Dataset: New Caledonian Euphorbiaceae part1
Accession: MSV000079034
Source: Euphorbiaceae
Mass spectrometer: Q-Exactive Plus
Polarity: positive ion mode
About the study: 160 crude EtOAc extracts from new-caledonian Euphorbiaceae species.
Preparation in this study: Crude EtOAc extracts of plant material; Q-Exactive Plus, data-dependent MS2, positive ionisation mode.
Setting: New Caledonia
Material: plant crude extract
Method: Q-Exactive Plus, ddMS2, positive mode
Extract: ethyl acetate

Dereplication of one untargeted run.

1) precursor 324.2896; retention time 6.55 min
BIG PEAKS: [62.061 [C2H8NO+]]
MID-SIZE PEAKS: [95.086 [C7H11+]]
SMALL PEAKS: [81.070 [C6H9+]; 109.102 [C8H13+]; 67.055 [C5H7+]; 69.071 [C5H9+]; 83.086 [C6H11+]; 93.070 [C7H9+]; 97.101 [C7H13+]; 55.055 [C4H7+]]
Assignment: Lipid NAE 18:2 (C20H37NO2, [M+H]+), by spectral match.

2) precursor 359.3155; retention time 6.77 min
BIG PEAKS: [57.071 [C4H9+]; 71.086 [C5H11+]; 95.086 [C7H11+]; 85.102 [C6H13+]]
MID-SIZE PEAKS: [81.070 [C6H9+]; 97.102 [C7H13+]; 109.101 [C8H13+]; 67.055 [C5H7+]; 83.086 [C6H11+]; 69.070 [C5H9+]]
Assignment: C21H42O4, seen as [M+H]+: MG 18:0.

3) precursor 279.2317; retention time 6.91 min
BIG PEAKS: [81.070 [C6H9+]; 95.086 [C7H11+]; 67.055 [C5H7+]; 109.101 [C8H13+]]
MID-SIZE PEAKS: [123.117 [C9H15+]]
SMALL PEAKS: [69.070 [C5H9+]; 149.023; 137.132 [C10H17+]; 83.086 [C6H11+]; 107.086 [C8H11+]]
Assignment: Lipid FA 18:2;O (C18H32O3, [M+H-H2O]+), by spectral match.

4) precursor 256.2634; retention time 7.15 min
BIG PEAKS: [256.263 [precursor]]
MID-SIZE PEAKS: [88.076 [C4H10NO+]]
SMALL PEAKS: [102.092 [C5H12NO+]; 57.071 [C4H9+]; 71.086 [C5H11+]; 74.061 [C3H8NO+]; 116.107 [C6H14NO+]; 69.070 [C5H9+]; 83.086 [C6H11+]; 85.102 [C6H13+]]
Assignment: Level 2: Palmitamide | C16H33NO | [M+H]+ | CCCCCCCCCCCCCCCC(N)=O In shorthand, FA 16:0 amide. The spectrum does not place double bonds or branches.

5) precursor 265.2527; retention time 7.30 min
BIG PEAKS: [69.071 [C5H9+]; 83.086 [C6H11+]; 97.102 [C7H13+]; 95.086 [C7H11+]; 81.070 [C6H9+]]
MID-SIZE PEAKS: [109.102 [C8H13+]; 135.117 [C10H15+]; 121.101; 55.055 [C4H7+]; 67.055 [C5H7+]]
Assignment: [M+H-H2O]+ of FA 18:1, C18H34O2; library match, given at the level the spectrum supports.

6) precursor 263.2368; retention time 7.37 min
BIG PEAKS: [95.086 [C7H11+]; 81.070 [C6H9+]; 109.101 [C8H13+]]
MID-SIZE PEAKS: [67.055 [C5H7+]; 245.226 [C18H29+]; 133.101 [C10H13+]; 123.117 [C9H15+]; 121.101; 263.237 [precursor]; 107.086 [C8H11+]]
Assignment: [M+H]+, C18H30O, CC(C)(C)c1cc(C(C)(C)C)c(O)c(C(C)(C)C)c1, 2,4,6-Tri-tert-butylphenol [level 2]

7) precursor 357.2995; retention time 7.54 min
BIG PEAKS: [121.101; 135.117 [C10H15+]; 95.086 [C7H11+]; 69.070 [C5H9+]; 81.070 [C6H9+]; 83.086 [C6H11+]]
MID-SIZE PEAKS: [107.086 [C8H11+]; 97.101 [C7H13+]; 67.055 [C5H7+]; 109.101 [C8H13+]]
Assignment: C21H40O4, seen as [M+H]+: MG 18:1.

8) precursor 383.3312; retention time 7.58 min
BIG PEAKS: [81.070 [C6H9+]; 95.086 [C7H11+]; 109.102 [C8H13+]; 121.101; 161.133 [C12H17+]; 107.086 [C8H11+]]
MID-SIZE PEAKS: [149.132 [C11H17+]; 147.117 [C11H15+]; 93.070 [C7H9+]; 135.117 [C10H15+]]
Assignment: C27H44O2, seen as [M+H-H2O]+. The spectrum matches 24-oxocholesterol (LMST01010133), CC12CCC3C(CC=C4CC(O)CCC43C)C1CCC2C(C)CCC(=O)C(C)C (MSI level 2).

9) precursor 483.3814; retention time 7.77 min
BIG PEAKS: [483.382 [precursor]]
MID-SIZE PEAKS: [89.060; 95.086 [C7H11+]; 81.070 [C6H9+]; 109.101 [C8H13+]; 121.101; 107.086 [C8H11+]; 149.132 [C11H17+]]
SMALL PEAKS: [133.086; 135.117 [C10H15+]]
Assignment: Level 4: C32H50O3 | [M+H]+.

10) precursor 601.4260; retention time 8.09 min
BIG PEAKS: [119.086 [C9H11+]; 145.101 [C11H13+]; 133.101 [C10H13+]; 93.070 [C7H9+]; 121.102; 107.086 [C8H11+]; 105.070 [C8H9+]; 81.071; 157.101 [C12H13+]; 95.086 [C7H11+]]
Assignment: C40H56O4, [M+H]+: Nostoxanthin or an isomer (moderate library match). CC(C=CC=C(C)C=CC1=C(C)CC(O)C(O)C1(C)C)=CC=CC=C(C)C=CC=C(C)C=CC1=C(C)CC(O)C(O)C1(C)C

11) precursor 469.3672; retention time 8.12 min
BIG PEAKS: [109.101 [C8H13+]; 95.086 [C7H11+]; 81.070 [C6H9+]]
MID-SIZE PEAKS: [121.101; 107.086 [C8H11+]; 161.132 [C12H17+]; 173.132 [C13H17+]; 175.148 [C13H19+]; 119.085 [C9H11+]; 123.117 [C9H15+]]
Assignment: Level 2: methyl betulonate | C31H48O3 | [M+H]+ | C=C(C)C1CCC2(C(=O)OC)CCC3(C)C(CCC4C5(C)CCC(=O)C(C)(C)C5CCC43C)C12

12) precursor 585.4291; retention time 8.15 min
BIG PEAKS: [145.101 [C11H13+]; 119.086 [C9H11+]; 121.101; 133.101 [C10H13+]; 93.070 [C7H9+]; 105.070 [C8H9+]; 157.101 [C12H13+]; 107.086 [C8H11+]; 81.070; 159.117 [C12H15+]]
Assignment: C40H56O3, [M+H]+: Antheraxanthin or an isomer (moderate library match). C(=CC=C(C)C=CC12OC1(C)CC(O)CC2(C)C)C(C)=CC=CC=C(C)C=CC=C(C)C=CC1=C(C)CC(O)CC1(C)C

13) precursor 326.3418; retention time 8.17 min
BIG PEAKS: [326.342 [precursor]]
MID-SIZE PEAKS: [256.263 [C16H34NO+]]
SMALL PEAKS: [63.941; 95.086 [C7H11+]; 88.076 [C4H10NO+]; 71.086 [C5H11+]; 109.101 [C8H13+]; 257.266; 121.101; 88.112 [C5H14N+]]
Assignment: Formula C21H43NO, ion [M+H]+. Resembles amylamine-C16:0 (CCCCCCCCCCCCCCCC(=O)NCCCCC) but not peak for peak; possibly an isomer. Branching and double-bond position are not determined by this spectrum.

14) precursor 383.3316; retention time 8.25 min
BIG PEAKS: [95.086 [C7H11+]; 81.070 [C6H9+]; 109.101 [C8H13+]; 161.133 [C12H17+]; 107.086 [C8H11+]; 93.070 [C7H9+]; 121.101; 135.117 [C10H15+]; 147.117 [C11H15+]]
MID-SIZE PEAKS: [133.101 [C10H13+]]
Assignment: [M+H-H2O]+, C27H44O2, CC(C)C(=O)CCC(C)C1CCC2C3CC=C4CC(O)CCC4(C)C3CCC12C, 24-oxocholesterol (LMST01010133) [level 2]

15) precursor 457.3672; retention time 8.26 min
BIG PEAKS: [411.362 [C29H47O+]; 95.086 [C7H11+]]
MID-SIZE PEAKS: [175.148 [C13H19+]; 243.211; 109.101 [C8H13+]; 137.132 [C10H17+]; 123.117 [C9H15+]; 81.070 [C6H9+]; 439.356 [C30H47O2+]; 121.101]
Assignment: [M+H]+ of C30H48O3. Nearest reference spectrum Ursolic acid, CC1CCC2(C(=O)O)CCC3(C)C(=CCC4C5(C)CCC(O)C(C)(C)C5CCC43C)C2C1C; the fit is partial, so an isomer is as likely. The isomer Oleanolic acid (CC1(C)CCC2(C(=O)O)CCC3(C)C(=CCC4C5(C)CCC(O)C(C)(C)C5CCC43C)C2C1) fits about as well.

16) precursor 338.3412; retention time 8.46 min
BIG PEAKS: [69.070 [C5H9+]; 83.086 [C6H11+]; 97.101 [C7H13+]; 57.071 [C4H9+]; 95.086 [C7H11+]; 81.070 [C6H9+]; 71.086 [C5H11+]]
MID-SIZE PEAKS: [135.117 [C10H15+]; 55.055 [C4H7+]; 121.101]
Assignment: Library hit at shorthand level: FA 22:1 amide | C22H43NO | [M+H]+.

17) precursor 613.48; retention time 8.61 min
BIG PEAKS: [81.070 [C6H9+]; 95.086 [C7H11+]; 93.070 [C7H9+]; 119.086 [C9H11+]; 133.101 [C10H13+]; 67.055 [C5H7+]; 89.060; 109.101 [C8H13+]; 107.086 [C8H11+]]
MID-SIZE PEAKS: [121.101]
Assignment: [M+H]+ of DG 36:6, C39H64O5; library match, given at the level the spectrum supports.

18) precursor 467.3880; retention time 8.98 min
BIG PEAKS: [95.086 [C7H11+]; 109.101 [C8H13+]; 81.070 [C6H9+]; 121.101; 135.117 [C10H15+]; 189.163 [C14H21+]; 107.086 [C8H11+]]
MID-SIZE PEAKS: [119.086 [C9H11+]; 191.179 [C14H23+]; 161.132 [C12H17+]]
Assignment: Putatively 4,5,9,9,13,20,20-heptamethyl-24-oxahexacyclo[17.3.2.0<1,18>.0<4,17>.0<5,14>.0< 8,13>]tetracos-10-yl acetate (C32H52O3, [M+H-H2O]+): CC(=O)OC1CCC2(C)C(CCC3(C)C2CCC2C4C5OCC4(CCC5(C)C)CCC23C)C1(C)C

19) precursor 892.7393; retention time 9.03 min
BIG PEAKS: [81.070 [C6H9+]; 95.086 [C7H11+]; 107.086 [C8H11+]; 93.070 [C7H9+]; 119.086 [C9H11+]; 109.101 [C8H13+]; 121.101; 105.070 [C8H9+]]
MID-SIZE PEAKS: [133.101 [C10H13+]; 147.117 [C11H15+]]
Assignment: Ion C57H98NO6+; neutral C57H94O6, RDBE 11; structure open.

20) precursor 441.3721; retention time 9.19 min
BIG PEAKS: [95.086 [C7H11+]; 109.101 [C8H13+]; 81.070 [C6H9+]; 123.117 [C9H15+]; 137.132 [C10H17+]; 121.101]
MID-SIZE PEAKS: [107.086 [C8H11+]; 135.117 [C10H15+]; 149.132 [C11H17+]; 69.070 [C5H9+]]
Assignment: C30H48O2, seen as [M+H]+. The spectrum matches 11-oxo-alpha-amyrin, CC1CCC2(C)CCC3(C)C(=CC(=O)C4C5(C)CCC(O)C(C)(C)C5CCC43C)C2C1C (MSI level 2).
